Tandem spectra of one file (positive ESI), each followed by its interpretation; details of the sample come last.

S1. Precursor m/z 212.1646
81.0701;31 C6H9+ (loss of C6H13NO2)
83.0857;40 C6H11+ (loss of C6H11NO2)
88.9527;25
93.0700;26 C7H9+ (loss of C5H13NO2)
95.0857;15 C7H11+ (loss of C5H11NO2)
97.0649;16 C6H9O+ (loss of C6H13NO)
100.0758;9 C5H10NO+ (loss of C7H12O)
107.0857;22 C8H11+ (loss of C4H11NO2)
109.1012;9 C8H13+ (loss of C4H9NO2)
111.0805;14 C7H11O+ (loss of C5H11NO)
121.1012;16 C9H13+ (loss of C3H9NO2)
147.9896;10
149.1327;63 C11H17+ (loss of CH5NO2)
159.1169;10 C12H15+ (loss of 2 H2O + NH3)
166.1593;99 C11H20N+ (loss of CH2O2)
167.1434;20 C11H19O+ (loss of CH3NO)
184.1698;13 C11H22NO+ (loss of CO)
212.1647;100 C12H22NO2+ (precursor)
What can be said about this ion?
Composition C12H22NO2+; not identified further. It comes off at 8.3 min.

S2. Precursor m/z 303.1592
119.0857;11 C9H11+ (loss of C9H12O4)
133.1012;9 C10H13+ (loss of C8H10O4)
157.1014;14 C12H13+ (loss of C6H10O4)
171.1176;12 C13H15+ (loss of C5H8O4)
173.1328;14 C13H17+ (loss of C5H6O4)
183.1171;8 C14H15+ (loss of C4H8O4)
197.1323;13 C15H17+ (loss of C3H6O4)
199.1117;8 C14H15O+ (loss of C4H8O3)
201.1275;15 C14H17O+ (loss of C4H6O3)
215.1432;12 C15H19O+ (loss of C3H4O3)
225.1278;8 C16H17O+ (loss of C2H6O3)
239.1435;11 C17H19O+ (loss of CH2O2 + H2O)
243.1385;14 C16H19O2+ (loss of C2H4O2)
257.1535;22 C17H21O2+ (loss of CH2O2)
257.1893;9
285.1488;31 C18H21O3+ (loss of H2O)
285.1849;24
303.1589;100 C18H23O4+ (precursor)
Identity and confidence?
Composition C18H23O4+; not identified further. It comes off at 8.0 min.

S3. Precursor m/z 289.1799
90.9767;28
119.0858;18 C9H11+ (loss of C9H14O3)
133.1015;14 C10H13+ (loss of C8H12O3)
145.1014;21 C11H13+ (loss of C7H12O3)
147.1170;17 C11H15+ (loss of C7H10O3)
159.1170;16 C12H15+ (loss of C6H10O3)
171.1170;20 C13H15+ (loss of C5H10O3)
173.0968;14 C12H13O+ (loss of C6H12O2)
173.1323;14 C13H17+ (loss of C5H8O3)
185.1325;15 C14H17+ (loss of C4H8O3)
187.1119;24 C13H15O+ (loss of C5H10O2)
189.1278;13 C13H17O+ (loss of C5H8O2)
229.1590;25 C16H21O+ (loss of C2H4O2)
243.1749;26 C17H23O+ (loss of CH2O2)
253.1583;14 C18H21O+ (loss of 2 H2O)
271.1332;15
271.1695;64 C18H23O2+ (loss of H2O)
289.1801;100 C18H25O3+ (precursor)
Which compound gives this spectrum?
Composition C18H25O3+; not identified further. It comes off at 8.0 min.
Ranked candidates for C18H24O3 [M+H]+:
CC(=O)C=CC=C(C)C=CC1=C(C)C(=O)C(O)CC1(C)C: 19%
CC12CCC3C(CCC45CC(=O)CCC34O5)C1CCC2=O: 4%
Hynapene B, CC1=C(C=CC=CC(=O)O)C2C(C)CC(C)CC2CC1=O: 3%
none of these: 74%

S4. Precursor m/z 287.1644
83.0493;10 C5H7O+
83.0857;24 C6H11+
143.0855;12 C11H11+ (loss of C7H12O3)
145.1014;10 C11H13+ (loss of C7H10O3)
156.0937;18 C12H12+•
161.0967;15 C11H13O+ (loss of C7H10O2)
169.1011;17 C13H13+ (loss of C5H10O3)
171.1169;100 C13H15+ (loss of C5H8O3)
183.1167;10 C14H15+ (loss of C4H8O3)
185.1323;10 C14H17+ (loss of C4H6O3)
187.1117;16 C13H15O+ (loss of C5H8O2)
189.0909;10 C12H13O2+ (loss of C6H10O)
203.1433;61 C14H19O+ (loss of C4H4O2)
227.1425;14 C16H19O+ (loss of C2H4O2)
240.9102;10
241.1586;16 C17H21O+ (loss of CH2O2)
269.1538;21 C18H21O2+ (loss of H2O)
287.1645;54 C18H23O3+ (precursor)
Identity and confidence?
Composition C18H23O3+; not identified further. It comes off at 8.3 min.

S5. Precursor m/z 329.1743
83.0494;8 C5H7O+
157.1014;5 C12H13+ (loss of C8H12O4)
171.1174;5 C13H15+ (loss of C7H10O4)
181.1011;13 C14H13+ (loss of C6H12O4)
185.0963;24 C13H13O+ (loss of C7H12O3)
199.1120;6 C14H15O+ (loss of C6H10O3)
209.0965;9 C15H13O+ (loss of C5H12O3)
211.1128;9 C15H15O+ (loss of C5H10O3)
213.0918;13 C14H13O2+ (loss of C6H12O2)
227.1067;22 C15H15O2+ (loss of C5H10O2)
245.1174;5 C15H17O3+ (loss of C5H8O)
251.1449;5
255.1020;8 C16H15O3+ (loss of C4H10O)
269.1543;5 C18H21O2+ (loss of C2H4O2)
283.1694;9 C19H23O2+ (loss of CH2O2)
293.1543;5 C20H21O2+ (loss of 2 H2O)
311.1648;10 C20H23O3+ (loss of H2O)
329.1737;100 C20H25O4+ (precursor)
Identity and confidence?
Composition C20H25O4+; not identified further. It comes off at 8.0 min.

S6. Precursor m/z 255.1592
95.0855;5 C7H11+ (loss of C7H12O4)
107.0856;2
109.1013;17 C8H13+ (loss of C6H10O4)
111.0805;3
125.0962;4 C8H13O+ (loss of C6H10O3)
135.0805;4
137.0962;6 C9H13O+ (loss of C5H10O3)
139.0754;12 C8H11O2+ (loss of C6H12O2)
149.1326;12 C11H17+ (loss of C3H6O4)
151.1121;2
151.1482;12 C11H19+ (loss of C3H4O4)
153.0911;3
167.1432;8 C11H19O+ (loss of C3H4O3)
175.1483;2
191.1433;4 C13H19O+ (loss of CH2O2 + H2O)
193.1588;4
195.1381;100 C12H19O2+ (loss of C2H4O2)
255.1593;9 C14H23O4+ (precursor)
Which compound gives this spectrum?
Composition C14H23O4+; not identified further. It comes off at 8.5 min.

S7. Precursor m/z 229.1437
81.0701;4
91.0543;17 C7H7+ (loss of C5H14O4)
93.0700;4 C7H9+ (loss of C5H12O4)
95.0493;3
105.0700;10 C8H9+ (loss of C4H12O4)
107.0856;9 C8H11+ (loss of C4H10O4)
109.1013;16 C8H13+ (loss of C4H8O4)
117.0699;3
119.0856;4 C9H11+ (loss of C3H10O4)
123.1169;4 C9H15+ (loss of C3H6O4)
133.1013;95 C10H13+ (loss of C2H8O4)
143.0857;6 C11H11+ (loss of CH10O4)
151.1119;48 C10H15O+ (loss of C2H6O3)
161.0963;24 C11H13O+ (loss of CH8O3)
169.1224;3
179.1069;24 C11H15O2+ (loss of CH6O2)
197.1172;8 C11H17O3+ (loss of CH4O)
215.1282;100 C11H19O4+ (loss of CH2)
What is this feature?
C12H21O4+; most likely C12H20O4 as [M+H]+. No structure assigned. It comes off at 8.0 min.

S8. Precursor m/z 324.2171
109.0649;8 C7H9O+
121.1009;10 C9H13+
123.0804;8 C8H11O+
157.1226;9 C9H17O2+ (loss of C9H13NO2)
161.1326;13 C12H17+ (loss of C6H13NO4)
185.1320;8
187.1484;9 C14H19+ (loss of C4H11NO4)
243.1744;11 C17H23O+ (loss of CH7NO3)
247.1701;27 C16H23O2+ (loss of C2H7NO2)
261.1850;27 C17H25O2+ (loss of CH5NO2)
271.1696;17 C18H23O2+ (loss of 2 H2O + NH3)
279.1583;11 C16H23O4+ (loss of C2H7N)
283.1311;12
289.1434;19
289.1801;59 C18H25O3+ (loss of H2O + NH3)
307.1538;32
307.1909;100 C18H27O4+ (loss of NH3)
324.2175;29 C18H30NO4+ (precursor)
What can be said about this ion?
C18H30NO4+; most likely C18H26O4 as [M+NH4]+. No structure assigned. It comes off at 8.3 min.

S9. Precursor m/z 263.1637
95.0853;6 C7H11+ (loss of C9H12O3)
107.0859;16 C8H11+ (loss of C8H12O3)
119.0853;7 C9H11+ (loss of C7H12O3)
133.1010;8 C10H13+ (loss of C6H10O3)
139.0749;6
157.1010;8 C12H13+ (loss of C4H10O3)
159.1169;10 C12H15+ (loss of C4H8O3)
161.0960;8 C11H13O+ (loss of C5H10O2)
171.1166;7 C13H15+ (loss of C3H8O3)
175.1119;6 C12H15O+ (loss of C4H8O2)
199.1478;6 C15H19+ (loss of CH2O2 + H2O)
203.1064;7 C13H15O2+ (loss of C3H8O)
203.1429;8 C14H19O+ (loss of C2H4O2)
217.1591;12 C15H21O+ (loss of CH2O2)
221.1539;9
227.1429;8 C16H19O+ (loss of 2 H2O)
245.1539;59 C16H21O2+ (loss of H2O)
263.1625;100 C16H23O3+ (precursor)
Identity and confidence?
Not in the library, but it fragments like parthenolide (C=C1C(=O)OC2C1CCC(C)=CCCC1(C)OC21) offset by +14.0157 = +CH2. That gives C16H22O3 ([M+H]+). Probably one more CH2 (methylated form or homolog); the site is not known. The scaffold is a hypothesis. It comes off at 7.9 min.

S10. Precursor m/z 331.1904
107.0856;11 C8H11+
133.1013;13 C10H13+ (loss of C10H14O4)
145.1013;11 C11H13+ (loss of C9H14O4)
157.1014;13 C12H13+ (loss of C8H14O4)
171.1169;11 C13H15+ (loss of C7H12O4)
173.0961;11 C12H13O+ (loss of C8H14O3)
183.1171;11 C14H15+ (loss of C6H12O4)
201.1279;12 C14H17O+ (loss of C6H10O3)
213.1280;11 C15H17O+ (loss of C5H10O3)
243.1384;12 C16H19O2+ (loss of C4H8O2)
253.1592;23 C18H21O+ (loss of C2H6O3)
267.1744;17 C19H23O+ (loss of CH2O2 + H2O)
271.1685;16 C18H23O2+ (loss of C2H4O2)
285.1485;11 C18H21O3+ (loss of C2H6O)
285.1849;25 C19H25O2+ (loss of CH2O2)
295.1688;24 C20H23O2+ (loss of 2 H2O)
313.1797;70 C20H25O3+ (loss of H2O)
331.1898;100 C20H27O4+ (precursor)
Identity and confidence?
Composition C20H27O4+; not identified further. It comes off at 8.3 min.

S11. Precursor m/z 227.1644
81.0701;25 C6H9+ (loss of C7H14O3)
91.0543;19 C7H7+ (loss of C6H16O3)
93.0700;15 C7H9+ (loss of C6H14O3)
95.0856;16 C7H11+ (loss of C6H12O3)
97.0649;20 C6H9O+ (loss of C7H14O2)
105.0700;10 C8H9+ (loss of C5H14O3)
107.0856;25 C8H11+ (loss of C5H12O3)
111.0805;16 C7H11O+ (loss of C6H12O2)
121.1013;13 C9H13+ (loss of C4H10O3)
125.0962;23 C8H13O+ (loss of C5H10O2)
131.0857;23 C10H11+ (loss of C3H12O3)
133.1013;100 C10H13+ (loss of C3H10O3)
145.1013;13 C11H13+ (loss of C2H10O3)
149.1326;20 C11H17+ (loss of C2H6O3)
163.1482;19 C12H19+ (loss of CH2O2 + H2O)
173.1327;85 C13H17+ (loss of 3 H2O)
191.1431;36 C13H19O+ (loss of 2 H2O)
209.1538;80 C13H21O2+ (loss of H2O)
Identity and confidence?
Composition C13H23O3+; not identified further. It comes off at 8.2 min.

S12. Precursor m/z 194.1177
107.0492;5 C7H7O+ (loss of C4H9NO)
111.9683;1
130.0172;1
135.0442;56 C8H7O2+ (loss of C3H9N)
194.1178;100 C11H16NO2+ (precursor)
Best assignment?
Composition C11H16NO2+; not identified further. It comes off at 8.1 min.

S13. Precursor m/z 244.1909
81.0701;7 C6H9+ (loss of C7H17NO3)
83.0857;9 C6H11+ (loss of C7H15NO3)
93.0699;7 C7H9+ (loss of C6H17NO3)
95.0856;4
97.0649;4 C6H9O+ (loss of C7H17NO2)
107.0856;6 C8H11+ (loss of C5H15NO3)
109.1013;3
111.0805;4
121.1012;5 C9H13+ (loss of C4H13NO3)
135.1169;3
149.1326;30 C11H17+ (loss of C2H9NO3)
159.1170;6 C12H15+ (loss of CH11NO3)
166.1592;24 C11H20N+ (loss of C2H6O3)
167.1431;14 C11H19O+ (loss of C2H7NO2)
177.1274;4 C12H17O+ (loss of CH9NO2)
184.1697;5 C11H22NO+ (loss of C2H4O2)
194.1539;5 C12H20NO+ (loss of CH6O2)
212.1646;100 C12H22NO2+ (loss of CH4O)
Which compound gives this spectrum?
C13H26NO3+; most likely C13H25NO3 as [M+H]+. No structure assigned. Likely class: Fatty Acyls. It comes off at 8.3 min.

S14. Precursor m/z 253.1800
85.0288;9 C4H5O2+ (loss of C11H20O)
95.0858;12 C7H11+ (loss of C8H14O3)
107.0855;18 C8H11+ (loss of C7H14O3)
109.0651;13 C7H9O+ (loss of C8H16O2)
109.1013;45 C8H13+ (loss of C7H12O3)
119.0858;14 C9H11+ (loss of C6H14O3)
121.1013;29 C9H13+ (loss of C6H12O3)
123.0417;10
123.0806;10 C8H11O+ (loss of C7H14O2)
135.1172;12 C10H15+ (loss of C5H10O3)
137.0958;24 C9H13O+ (loss of C6H12O2)
149.1327;100 C11H17+ (loss of C4H8O3)
159.1172;30 C12H15+ (loss of C3H10O3)
167.1435;20 C11H19O+ (loss of C4H6O2)
177.1275;46 C12H17O+ (loss of C3H8O2)
195.1379;16 C12H19O2+ (loss of C3H6O)
235.1691;8 C15H23O2+ (loss of H2O)
253.1800;88 C15H25O3+ (precursor)
Best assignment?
C15H25O3+; most likely C15H24O3 as [M+H]+. No structure assigned. It comes off at 8.5 min.

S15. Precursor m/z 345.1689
107.0857;3 C8H11+
145.1012;4 C11H13+
149.0965;3 C10H13O+ (loss of C10H12O4)
157.1013;4 C12H13+ (loss of C8H12O5)
171.1171;4 C13H15+ (loss of C7H10O5)
189.0910;4 C12H13O2+ (loss of C8H12O3)
197.1327;4 C15H17+ (loss of C5H8O5)
211.1484;4 C16H19+ (loss of C4H6O5)
239.1430;3 C17H19O+ (loss of C3H6O4)
257.1541;3 C17H21O2+ (loss of C3H4O3)
267.1382;3 C18H19O2+ (loss of C2H6O3)
281.1539;5 C19H21O2+ (loss of CH2O2 + H2O)
285.1496;5 C18H21O3+ (loss of C2H4O2)
299.1642;7 C19H23O3+ (loss of CH2O2)
309.1850;3
327.1594;11 C20H23O4+ (loss of H2O)
327.1956;6
345.1682;100 C20H25O5+ (precursor)
Which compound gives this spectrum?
Composition C20H25O5+; not identified further. It comes off at 8.1 min.

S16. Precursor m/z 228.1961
81.0701;43 C6H9+ (loss of C7H17NO2)
83.0857;38 C6H11+ (loss of C7H15NO2)
93.0700;13 C7H9+ (loss of C6H17NO2)
95.0856;100 C7H11+ (loss of C6H15NO2)
97.1012;29 C7H13+ (loss of C6H13NO2)
109.1014;66 C8H13+ (loss of C5H13NO2)
111.0806;12 C7H11O+ (loss of C6H15NO)
119.0856;20 C9H11+ (loss of C4H15NO2)
133.1014;22 C10H13+ (loss of C3H13NO2)
137.0961;10
147.1170;14 C11H15+ (loss of C2H11NO2)
151.1481;12 C11H19+ (loss of C2H7NO2)
163.9404;13
175.1484;68 C13H19+ (loss of 2 H2O + NH3)
181.9508;10
193.1589;31 C13H21O+ (loss of H2O + NH3)
211.1694;9 C13H23O2+ (loss of NH3)
228.1963;14 C13H26NO2+ (precursor)
Identity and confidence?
Composition C13H26NO2+; not identified further. Likely class: Fatty Acyls. It comes off at 8.1 min.

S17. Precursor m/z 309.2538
83.0857;3
100.0758;8 C5H10NO+
100.1121;4 C6H14N+
111.0442;9 C6H7O2+ (loss of C12H26N2)
127.0869;3
128.0708;30 C6H10NO2+ (loss of C12H23N)
182.1542;19 C11H20NO+ (loss of C7H13NO)
209.1651;9 C12H21N2O+ (loss of C6H12O)
210.1492;100 C12H20NO2+ (loss of C6H13N)
309.2540;50 C18H33N2O2+ (precursor)
Best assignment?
C18H33N2O2+; most likely C18H32N2O2 as [M+H]+. No structure assigned. Likely class: Fatty Acyls. It comes off at 7.9 min.
Ranked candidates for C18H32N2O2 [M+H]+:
N,N'-dicyclohexylhexanediamide, O=C(CCCCC(=O)NC1CCCCC1)NC1CCCCC1: 48%
N,N'-bis[(E)-hex-1-enyl]hexanediamide, CCCCC=CNC(=O)CCCCC(=O)NC=CCCCC: 3%
none of these: 49%

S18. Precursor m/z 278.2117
95.0860;4 C7H11+ (loss of C10H17NO2)
107.0854;4 C8H11+ (loss of C9H17NO2)
109.1014;3 C8H13+ (loss of C9H15NO2)
119.0856;4 C9H11+ (loss of C8H17NO2)
121.1014;5 C9H13+ (loss of C8H15NO2)
135.1168;6 C10H15+ (loss of C7H13NO2)
137.1328;5 C10H17+ (loss of C7H11NO2)
140.1068;4 C8H14NO+ (loss of C9H14O)
145.1013;6 C11H13+ (loss of C6H15NO2)
151.1119;8 C10H15O+ (loss of C7H13NO)
161.1327;13 C12H17+ (loss of C5H11NO2)
163.1120;6 C11H15O+ (loss of C6H13NO)
175.1483;4 C13H19+ (loss of C4H9NO2)
201.1641;14 C15H21+ (loss of C2H7NO2)
219.1744;21 C15H23O+ (loss of C2H5NO)
236.2013;35 C15H26NO+ (loss of C2H2O)
260.2010;4 C17H26NO+ (loss of H2O)
278.2118;100 C17H28NO2+ (precursor)
Identity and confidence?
C17H28NO2+; most likely C17H27NO2 as [M+H]+. No structure assigned. It comes off at 8.1 min.

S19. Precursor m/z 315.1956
109.1011;40 C8H13+
159.0809;26 C11H11O+ (loss of C9H16O2)
171.1170;29 C13H15+ (loss of C7H12O3)
185.0965;42 C13H13O+ (loss of C7H14O2)
195.1171;41 C15H15+ (loss of C5H12O3)
197.1327;26 C15H17+ (loss of C5H10O3)
199.1122;25 C14H15O+ (loss of C6H12O2)
209.1328;27 C16H17+ (loss of C4H10O3)
211.1120;46 C15H15O+ (loss of C5H12O2)
213.1276;26 C15H17O+ (loss of C5H10O2)
223.1119;62
241.1229;42 C16H17O2+ (loss of C4H10O)
269.1547;28 C18H21O2+ (loss of C2H6O)
269.1902;26 C19H25O+ (loss of CH2O2)
279.1749;35 C20H23O+ (loss of 2 H2O)
297.1493;43
297.1853;87 C20H25O2+ (loss of H2O)
315.1961;100 C20H27O3+ (precursor)
What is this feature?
Composition C20H27O3+; not identified further. It comes off at 8.3 min.

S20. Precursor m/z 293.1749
93.0702;16 C7H9+
99.0805;100 C6H11O+ (loss of C11H14O3)
111.0808;15 C7H11O+ (loss of C10H14O3)
119.0854;17 C9H11+ (loss of C8H14O4)
131.0857;16 C10H11+ (loss of C7H14O4)
133.1015;17 C10H13+ (loss of C7H12O4)
135.0803;18 C9H11O+ (loss of C8H14O3)
147.0805;15 C10H11O+ (loss of C7H14O3)
159.1171;24 C12H15+ (loss of C5H10O4)
173.1326;21 C13H17+ (loss of C4H8O4)
177.0916;20 C11H13O2+ (loss of C6H12O2)
181.0862;81 C10H13O3+ (loss of C7H12O)
193.0860;20 C11H13O3+ (loss of C6H12O)
201.1279;18 C14H17O+ (loss of C3H8O3)
229.1590;18 C16H21O+ (loss of CH2O2 + H2O)
247.1711;16
275.1646;46 C17H23O3+ (loss of H2O)
293.1741;77 C17H25O4+ (precursor)
What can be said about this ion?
Composition C17H25O4+; not identified further. It comes off at 8.1 min.

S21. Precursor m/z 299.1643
107.0856;4 C8H11+ (loss of C11H12O3)
119.0858;7 C9H11+ (loss of C10H12O3)
143.0856;15 C11H11+ (loss of C8H12O3)
145.1013;5 C11H13+ (loss of C8H10O3)
157.1019;6 C12H13+ (loss of C7H10O3)
159.0806;4 C11H11O+ (loss of C8H12O2)
159.1164;4 C12H15+ (loss of C7H8O3)
173.0963;5 C12H13O+ (loss of C7H10O2)
183.1169;4 C14H15+ (loss of C5H8O3)
195.1163;4 C15H15+ (loss of C4H8O3)
225.0549;4
225.1637;18 C17H21+ (loss of C2H2O3)
235.1487;6 C18H19+ (loss of CH2O2 + H2O)
253.1590;17 C18H21O+ (loss of CH2O2)
263.1425;4 C19H19O+ (loss of 2 H2O)
271.1691;17 C18H23O2+ (loss of CO)
281.1537;28 C19H21O2+ (loss of H2O)
299.1643;100 C19H23O3+ (precursor)
Identity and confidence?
Composition C19H23O3+; not identified further. It comes off at 8.4 min.

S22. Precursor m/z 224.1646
82.0652;2
110.0602;26 C6H8NO+ (loss of C7H14O)
110.0965;10 C7H12N+ (loss of C6H10O2)
113.9638;13
119.0492;2
131.9743;6
138.0915;75 C8H12NO+ (loss of C5H10O)
141.9589;9
155.9750;6
156.9826;2
159.9693;12
164.1068;8 C10H14NO+ (loss of C3H8O)
177.9568;4
192.1104;2
200.9730;5
206.1541;23 C13H20NO+ (loss of H2O)
224.1647;100 C13H22NO2+ (precursor)
What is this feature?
Composition C13H22NO2+; not identified further. It comes off at 8.3 min.

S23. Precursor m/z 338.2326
121.1011;5 C9H13+
159.1171;5 C12H15+ (loss of C7H17NO4)
177.1275;6 C12H17O+ (loss of C7H15NO3)
219.1386;8 C14H19O2+ (loss of C5H13NO2)
232.9287;7
243.1381;5 C16H19O2+ (loss of C3H13NO2)
243.1748;7 C17H23O+ (loss of C2H9NO3)
250.9392;7
261.1850;100 C17H25O2+ (loss of C2H7NO2)
267.1744;6 C19H23O+ (loss of H9NO3)
275.1645;7 C17H23O3+ (loss of C2H9NO)
285.1849;35 C19H25O2+ (loss of 2 H2O + NH3)
297.1470;8
303.1596;17
303.1961;46 C19H27O3+ (loss of H2O + NH3)
321.1696;30
321.2067;81 C19H29O4+ (loss of NH3)
338.2338;26 C19H32NO4+ (precursor)
Best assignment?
C19H32NO4+; most likely C19H28O4 as [M+NH4]+. No structure assigned. It comes off at 8.2 min.

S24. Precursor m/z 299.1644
121.0649;3 C8H9O+ (loss of C11H14O2)
123.0802;4 C8H11O+ (loss of C11H12O2)
135.0808;4 C9H11O+ (loss of C10H12O2)
143.0855;6 C11H11+ (loss of C8H12O3)
145.1009;4 C11H13+ (loss of C8H10O3)
157.1015;5 C12H13+ (loss of C7H10O3)
169.1010;4 C13H13+ (loss of C6H10O3)
171.1169;4 C13H15+ (loss of C6H8O3)
173.0966;5 C12H13O+ (loss of C7H10O2)
202.1219;4
225.1636;6 C17H21+ (loss of C2H2O3)
235.1488;4 C18H19+ (loss of CH2O2 + H2O)
239.1429;6 C17H19O+ (loss of C2H4O2)
253.1595;10 C18H21O+ (loss of CH2O2)
263.1428;4 C19H19O+ (loss of 2 H2O)
271.1691;12 C18H23O2+ (loss of CO)
281.1539;13 C19H21O2+ (loss of H2O)
299.1639;100 C19H23O3+ (precursor)
Best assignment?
Composition C19H23O3+; not identified further. It comes off at 8.0 min.

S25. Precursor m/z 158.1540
81.0700;1
83.0858;1
88.0758;25 C4H10NO+ (loss of C5H10)
97.0078;4
100.0758;1 C5H10NO+ (loss of C4H10)
102.0914;15 C5H12NO+ (loss of C4H8)
106.9921;5
116.1072;2 C6H14NO+ (loss of C3H6)
125.0027;10
148.0186;1
158.1541;100 C9H20NO+ (precursor)
Identity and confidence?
C9H20NO+; most likely C9H19NO as [M+H]+. No structure assigned. It comes off at 8.1 min.
Ranked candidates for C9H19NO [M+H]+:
Nonanamide, CCCCCCCCC(N)=O: 30%
none of these: 70%

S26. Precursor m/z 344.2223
95.0856;5 C7H11+
98.0602;23 C5H8NO+
123.0805;7 C8H11O+
143.0856;3
157.1014;11 C12H13+ (loss of C9H17NO3)
159.1171;6 C12H15+ (loss of C9H15NO3)
169.1016;3
185.0963;100 C13H13O+ (loss of C8H17NO2)
187.1117;3
202.1228;21 C13H16NO+ (loss of C8H14O2)
204.1383;4 C13H18NO+ (loss of C8H12O2)
249.1641;4
258.1406;4
273.1641;16 C21H21+ (loss of H9NO3)
291.1743;12 C21H23O+ (loss of 2 H2O + NH3)
308.2010;2
326.2113;7 C21H28NO2+ (loss of H2O)
344.2227;99 C21H30NO3+ (precursor)
What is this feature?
Composition C21H30NO3+; not identified further. It comes off at 8.2 min.

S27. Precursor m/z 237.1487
97.0648;19 C6H9O+ (loss of C8H12O2)
107.0856;13 C8H11+ (loss of C6H10O3)
109.0651;13 C7H9O+ (loss of C7H12O2)
121.0648;17 C8H9O+ (loss of C6H12O2)
121.1012;19 C9H13+ (loss of C5H8O3)
127.0756;17 C7H11O2+ (loss of C7H10O)
133.1015;16 C10H13+ (loss of C4H8O3)
135.0805;16 C9H11O+ (loss of C5H10O2)
139.0755;100 C8H11O2+ (loss of C6H10O)
159.1167;16 C12H15+ (loss of C2H6O3)
163.1119;25 C11H15O+ (loss of C3H6O2)
172.9774;18
177.1278;16 C12H17O+ (loss of C2H4O2)
179.1069;30 C11H15O2+ (loss of C3H6O)
185.0806;17
191.1431;22 C13H19O+ (loss of CH2O2)
219.1381;35 C14H19O2+ (loss of H2O)
237.1485;76 C14H21O3+ (precursor)
What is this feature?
C14H21O3+; most likely C14H20O3 as [M+H]+. No structure assigned. It comes off at 8.1 min.

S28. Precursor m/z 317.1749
81.0702;10 C6H9+
95.0856;9 C7H11+
119.0854;9 C9H11+ (loss of C10H14O4)
145.1017;9 C11H13+ (loss of C8H12O4)
157.1014;9 C12H13+ (loss of C7H12O4)
159.1170;9 C12H15+ (loss of C7H10O4)
161.0963;34 C11H13O+ (loss of C8H12O3)
171.1171;9 C13H15+ (loss of C6H10O4)
197.1324;9 C15H17+ (loss of C4H8O4)
219.1378;9 C14H19O2+ (loss of C5H6O2)
239.1437;8 C17H19O+ (loss of C2H6O3)
253.1601;14
257.1540;20 C17H21O2+ (loss of C2H4O2)
271.1694;25 C18H23O2+ (loss of CH2O2)
281.1539;11 C19H21O2+ (loss of 2 H2O)
299.1649;35 C19H23O3+ (loss of H2O)
299.2010;16
317.1744;100 C19H25O4+ (precursor)
Annotation?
Composition C19H25O4+; not identified further. It comes off at 8.2 min.

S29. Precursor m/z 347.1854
119.0856;7 C9H11+
121.1013;7 C9H13+
135.0808;6 C9H11O+
145.1017;9 C11H13+
157.1016;8 C12H13+ (loss of C8H14O5)
159.1172;9 C12H15+ (loss of C8H12O5)
171.1169;8 C13H15+ (loss of C7H12O5)
205.1230;8 C13H17O2+ (loss of C7H10O3)
227.1426;7 C16H19O+ (loss of C4H8O4)
269.1539;9 C18H21O2+ (loss of C2H6O3)
283.1697;12 C19H23O2+ (loss of CH2O2 + H2O)
287.1647;7 C18H23O3+ (loss of C2H4O2)
291.1232;20 C16H19O5+ (loss of C4H8)
301.1784;13
311.1639;9 C20H23O3+ (loss of 2 H2O)
329.1747;23 C20H25O4+ (loss of H2O)
329.2115;7
347.1848;100 C20H27O5+ (precursor)
What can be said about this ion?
Composition C20H27O5+; not identified further. It comes off at 8.0 min.

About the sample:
Source given for the study: environmental samples
Acquired on: Q Exactive
Extract: solid phase extraction (PPL), methanol
Material: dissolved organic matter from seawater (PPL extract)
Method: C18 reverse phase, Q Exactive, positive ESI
Project: Lab ETNP 2017 and 2018
